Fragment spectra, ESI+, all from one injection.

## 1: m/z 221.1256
85.0658 2
90.0543 15 C3H8NO2+ loss of C7H10NNa
95.0514 1
98.0240 2
116.0312 2
122.0571 100 C5H9NNaO+ loss of C5H9NO
123.0611 3
124.0746 2
140.0673 4 C5H11NNaO2+ loss of C5H7N
184.0974 3
185.1002 1
202.1082 4
Interpretation: Ion formula C10H18N2NaO2+; adduct and structure open. Estimated probability 0.92. It comes off at 32 s.

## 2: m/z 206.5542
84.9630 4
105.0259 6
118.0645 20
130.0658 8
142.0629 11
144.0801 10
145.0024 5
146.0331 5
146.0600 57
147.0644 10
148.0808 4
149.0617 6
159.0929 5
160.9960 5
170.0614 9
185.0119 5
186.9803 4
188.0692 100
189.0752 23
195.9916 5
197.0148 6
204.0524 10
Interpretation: Unassigned. It comes off at 54 s.

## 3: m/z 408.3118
133.1003 16 C10H13+
157.1029 10 C12H13+
158.0765 10
161.1334 11 C12H17+
173.0227 15
184.1281 11
213.1552 13
214.1683 17
215.1810 10 C16H23+ loss of C8H19NO4
226.9981 10
240.0318 12
294.0953 9
319.2418 14 C24H31+ loss of H11NO4
323.1293 11
337.2524 62 C24H33O+ loss of H9NO3
345.1090 10
354.2407 12
354.2833 100 C24H36NO+ loss of 3 H2O
355.2779 28
372.2924 33 C24H38NO2+ loss of 2 H2O
374.2838 13
386.8213 10
Interpretation: Ion formula C24H42NO4+; adduct and structure open. Estimated probability 0.94. It comes off at 249 s.
Structure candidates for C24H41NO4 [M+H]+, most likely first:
CC(CCC(N)=O)C1CCC2C3C(O)CC4CC(O)CCC4(C)C3CC(O)C12C, p=23%
CC(CCC(N)=O)C1CCC2C3C(O)C(O)C4CC(O)CCC4(C)C3CCC12C (in silico), p=9%
CC(CCC(=O)O)C1CCC2C3C(O)CC4CC(N)CCC4(C)C3CC(O)C12C, p=4%
not listed, p=64%

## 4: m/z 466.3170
133.1048 20
143.0839 20 C11H11+
163.1120 15 C11H15O+
187.1532 13
213.1648 11 C16H21+
216.1827 14
223.0503 12
227.1446 15 C16H19O+
227.1810 12 C17H23+
241.1588 12 C17H21O+
281.2276 25
307.2512 16
337.2475 36
371.2560 18 C24H35O3+ loss of C2H9NO3
397.3152 15
399.1566 12
412.2890 100 C26H38NO3+ loss of 3 H2O
413.2135 12
413.2904 31
430.2981 47 C26H40NO4+ loss of 2 H2O
431.3002 19
433.3344 20
Interpretation: Ion formula C26H44NO6+; adduct and structure open. Estimated probability 0.93. It comes off at 249 s.

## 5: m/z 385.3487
109.1013 15 C8H13+
123.0799 10 C8H11O+
134.1140 12
147.1137 9
149.1331 15 C11H17+
161.1309 18 C12H17+
171.1270 11
189.1671 15
199.1463 11 C15H19+ loss of C12H26O
205.1960 13 C15H25+ loss of C12H20O
215.1813 18 C16H23+ loss of C11H22O
239.1476 9
243.1336 13
253.1972 21
259.2336 14
281.3212 11 C20H41+ loss of C7H4O
284.2987 11
285.2558 10 C21H33+ loss of C6H12O
351.3120 13
367.3401 100 C27H43+ loss of H2O
368.3407 48
385.3488 34 precursor
Interpretation: Ion formula C27H45O+; adduct and structure open. Likely class: Steroids and steroid derivatives. Estimated probability 0.97. It comes off at 372 s.

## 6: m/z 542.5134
90.9751 4
149.1340 4 C11H17+
226.9527 7
237.2187 5 C16H29O+
238.2567 5
240.2661 8 C16H34N+
242.2806 4
252.2677 30 C17H34N+
253.2672 6
254.2479 12 C16H32NO+
270.2773 48 C17H36NO+
271.2832 19
272.2612 5 C16H34NO2+
284.2960 4 C18H38NO+
294.2882 6
312.2865 6 C19H38NO2+
506.4996 19
524.5059 67 C33H66NO3+ loss of H2O
525.5114 19
526.5212 9
539.2978 4
542.5166 100 precursor
Interpretation: Ion C33H68NO4+, likely [M+H]+ of C33H67NO4; structure open. Likely class: Sphingolipids. Estimated probability 0.95. It comes off at 542 s.

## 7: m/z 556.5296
226.9488 5
240.2696 5 C16H34N+
252.2665 7 C17H34N+
254.2512 3
254.2847 3 C17H36N+
268.2672 2
270.2801 20 C17H36NO+
271.2844 7
284.2980 5 C18H38NO+
284.8184 3
288.2980 3
302.3062 3 C18H40NO2+
520.5036 10 C34H66NO2+ loss of 2 H2O
521.5133 3
538.5226 51 C34H68NO3+ loss of H2O
539.5225 20
540.5202 3
553.3420 4
553.8468 6
554.3864 4
554.4216 5
556.5306 100 precursor
Interpretation: Ion C34H70NO4+, likely [M+H]+ of C34H69NO4; structure open. Estimated probability 0.93. It comes off at 550 s.

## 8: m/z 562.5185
195.9661 4
226.9523 8
252.2693 8 C17H34N+
259.0017 5
264.2678 88 C18H34N+
265.2719 20
282.2809 33 C18H36NO+
283.2763 4
293.9048 4
309.3254 5
310.3134 8 C20H40NO+
429.2820 5
514.5036 6 C35H64NO+ loss of CH4O2
526.4926 14 C36H64NO+ loss of 2 H2O
544.5107 100 C36H66NO2+ loss of H2O
545.5118 52
546.5151 7
559.3796 28
559.5199 11
559.8702 5
560.3842 7
560.5241 15
Interpretation: Ion C36H68NO3+, likely [M+H]+ of C36H67NO3; structure open. Estimated probability 0.97. It comes off at 561 s.

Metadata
Species: Homo sapiens
Mass spectrometer: impact
Run details: clinical group: healthy; method: C18 reverse phase, ESI positive, Maxis Impact HD; time: day 6; extract: ethanol-water (9:1); material: feces
Study: Malawi Legume Study
